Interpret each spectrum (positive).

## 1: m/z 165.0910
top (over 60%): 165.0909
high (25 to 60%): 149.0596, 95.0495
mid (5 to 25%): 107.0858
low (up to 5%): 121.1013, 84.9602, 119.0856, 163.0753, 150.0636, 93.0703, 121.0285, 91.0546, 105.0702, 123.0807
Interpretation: Composition C10H13O2+; not identified further. Estimated probability 1.00. Eluted at 7.9 min.
Peak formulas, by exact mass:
  91.0546 C7H7+ (C3H6O2 lost)
  93.0703 C7H9+ (C3H4O2 lost)
  95.0495 C6H7O+ (C4H6O lost)
  105.0702 C8H9+ (C2H4O2 lost)
  107.0858 C8H11+ (C2H2O2 lost)
  119.0856 C9H11+ (CH2O2 lost)
  121.0285 C7H5O2+ (C3H8 lost)
  123.0807 C8H11O+ (C2H2O lost)
  149.0596 C9H9O2+ (CH4 lost)
  165.0909 C10H13O2+ precursor

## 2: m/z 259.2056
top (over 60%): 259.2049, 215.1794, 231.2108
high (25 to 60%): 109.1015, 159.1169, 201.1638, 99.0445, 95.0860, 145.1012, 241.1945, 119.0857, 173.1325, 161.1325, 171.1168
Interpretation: Composition C18H27O+; not identified further. Estimated probability 1.00. Eluted at 7.9 min.
Peak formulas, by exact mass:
  95.0860 C7H11+
  109.1015 C8H13+
  119.0857 C9H11+
  161.1325 C12H17+ (C6H10O lost)
  171.1168 C13H15+ (C5H12O lost)
  201.1638 C15H21+ (C3H6O lost)
  215.1794 C16H23+ (C2H4O lost)
  231.2108 C17H27+ (CO lost)
  259.2049 C18H27O+ precursor

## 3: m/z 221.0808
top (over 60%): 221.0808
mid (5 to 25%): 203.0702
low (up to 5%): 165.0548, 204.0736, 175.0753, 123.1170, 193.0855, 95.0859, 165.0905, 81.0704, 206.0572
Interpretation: C12H13O4+; most likely C12H12O4 as [M+H]+. No structure assigned. Estimated probability 0.95. Eluted at 7.9 min.
Peak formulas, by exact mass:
  81.0704 C6H9+
  165.0548 C9H9O3+ (C3H4O lost)
  165.0905 C10H13O2+ (C2O2 lost)
  175.0753 C11H11O2+ (CH2O2 lost)
  193.0855 C11H13O3+ (CO lost)
  203.0702 C12H11O3+ (H2O lost)
  221.0808 C12H13O4+ precursor

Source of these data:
Source given for the study: environmental samples
Instrument: Q Exactive HF
Preparation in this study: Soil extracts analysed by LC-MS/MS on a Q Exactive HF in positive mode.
This injection: setting: forest; method: positive mode LC-MS/MS, Q Exactive HF; material: forest soil
Study: Tuebingen Forest Soil Meta-Metabolome
Accession: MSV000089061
